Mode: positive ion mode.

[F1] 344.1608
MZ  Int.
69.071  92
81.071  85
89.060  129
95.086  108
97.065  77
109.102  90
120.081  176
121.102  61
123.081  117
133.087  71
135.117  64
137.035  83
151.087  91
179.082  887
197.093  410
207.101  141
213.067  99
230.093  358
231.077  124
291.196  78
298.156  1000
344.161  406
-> Ion C18H22N3O4+, likely [M+H]+ of C18H21N3O4; structure open. Class: Carboxylic acids and derivatives. Observed at 13.9 min.
Annotated peaks: m/z 344.161 precursor; m/z 298.156 C17H20N3O2+ loss of CH2O2; m/z 231.077 C12H11N2O3+; m/z 230.093 C12H12N3O2+; m/z 213.067 C12H9N2O2+; m/z 207.101 C10H13N3O2+•; m/z 197.093 C9H13N2O3+; m/z 179.082 C9H11N2O2+; m/z 151.087 C8H11N2O+; m/z 137.035 C6H5N2O2+; m/z 135.117 C10H15+; m/z 123.081 C8H11O+; m/z 121.102 C9H13+; m/z 120.081 C8H10N+; m/z 109.102 C8H13+; m/z 97.065 C6H9O+; m/z 95.086 C7H11+; m/z 81.071 C6H9+; m/z 69.071 C5H9+

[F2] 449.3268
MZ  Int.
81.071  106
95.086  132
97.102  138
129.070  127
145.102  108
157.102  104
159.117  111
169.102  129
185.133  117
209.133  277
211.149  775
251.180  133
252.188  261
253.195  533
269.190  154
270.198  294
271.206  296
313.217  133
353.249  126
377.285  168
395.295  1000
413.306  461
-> The ion is C27H45O5+. Class: Steroids and steroid derivatives. Observed at 13.9 min.
Annotated peaks: m/z 413.306 C27H41O3+ loss of 2 H2O; m/z 395.295 C27H39O2+ loss of 3 H2O; m/z 377.285 C27H37O+ loss of H8O4; m/z 353.249 C24H33O2+ loss of C3H12O3; m/z 271.206 C19H27O+; m/z 270.198 C19H26O+•; m/z 211.149 C16H19+; m/z 209.133 C16H17+; m/z 185.133 C14H17+; m/z 169.102 C13H13+; m/z 159.117 C12H15+; m/z 157.102 C12H13+; m/z 145.102 C11H13+; m/z 129.070 C10H9+; m/z 97.102 C7H13+; m/z 95.086 C7H11+; m/z 81.071 C6H9+
Possible structures (probability): CC(CCCC(C)C1C(O)CC2C3C(O)CC4CC(O)CCC4(C)C3CC(O)C21C)C(=O)O as [M+H-H2O]+ (0.15); 7beta,12alpha-Dihydroxy-3-oxo-5beta-cholestan-26-oic acid, CC(CCCC(C)C1CCC2C3C(O)CC4CC(=O)CCC4(C)C3CC(O)C12C)C(=O)O as [M+H]+ (0.07); not listed (0.78)

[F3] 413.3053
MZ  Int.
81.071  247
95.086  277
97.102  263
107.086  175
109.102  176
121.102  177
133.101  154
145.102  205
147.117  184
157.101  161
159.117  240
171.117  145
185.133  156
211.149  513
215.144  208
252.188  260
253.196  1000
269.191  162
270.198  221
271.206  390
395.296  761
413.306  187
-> The ion is C27H41O3+. Class: Steroids and steroid derivatives. May be an in-source fragment. May be an in-source fragment of F2. Observed at 13.9 min.
Annotated peaks: m/z 413.306 precursor; m/z 395.296 C27H39O2+ loss of H2O; m/z 271.206 C19H27O+; m/z 270.198 C19H26O+•; m/z 269.191 C19H25O+; m/z 253.196 C19H25+; m/z 252.188 C19H24+•; m/z 215.144 C15H19O+; m/z 211.149 C16H19+; m/z 185.133 C14H17+; m/z 171.117 C13H15+; m/z 159.117 C12H15+; m/z 157.101 C12H13+; m/z 147.117 C11H15+; m/z 145.102 C11H13+; m/z 133.101 C10H13+; m/z 121.102 C9H13+; m/z 109.102 C8H13+; m/z 107.086 C8H11+; m/z 97.102 C7H13+; m/z 95.086 C7H11+; m/z 81.071 C6H9+

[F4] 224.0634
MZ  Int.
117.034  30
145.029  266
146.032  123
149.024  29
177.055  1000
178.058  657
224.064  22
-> Not annotated. Observed at 13.9 min.

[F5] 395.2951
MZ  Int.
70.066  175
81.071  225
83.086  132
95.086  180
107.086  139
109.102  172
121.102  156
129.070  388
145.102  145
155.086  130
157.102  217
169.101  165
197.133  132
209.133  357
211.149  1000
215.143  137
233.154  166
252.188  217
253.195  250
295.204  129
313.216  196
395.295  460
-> Precursor ion composition C27H39O2+; no structure assigned. Co-elutes with F2, which gives this ion as a fragment: possibly formed in the source. Observed at 13.9 min.
Annotated peaks: m/z 395.295 precursor; m/z 313.216 C21H29O2+ loss of C6H10; m/z 253.195 C19H25+; m/z 252.188 C19H24+•; m/z 233.154 C15H21O2+; m/z 215.143 C15H19O+; m/z 211.149 C16H19+; m/z 209.133 C16H17+; m/z 197.133 C15H17+; m/z 169.101 C13H13+; m/z 157.102 C12H13+; m/z 155.086 C12H11+; m/z 145.102 C11H13+; m/z 129.070 C10H9+; m/z 121.102 C9H13+; m/z 109.102 C8H13+; m/z 107.086 C8H11+; m/z 95.086 C7H11+; m/z 83.086 C6H11+; m/z 81.071 C6H9+

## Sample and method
Sample origin: Mus musculus
MS platform: Q-Exactive
Study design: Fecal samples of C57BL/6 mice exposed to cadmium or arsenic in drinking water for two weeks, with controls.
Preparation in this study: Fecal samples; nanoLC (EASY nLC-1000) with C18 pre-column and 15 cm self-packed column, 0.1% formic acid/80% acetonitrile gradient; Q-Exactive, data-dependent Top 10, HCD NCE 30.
Medium: drinking water
Method: nanoLC Q-Exactive positive DDA
Strain: C57BL/6
Time: 2 weeks exposure
Material: feces
Project: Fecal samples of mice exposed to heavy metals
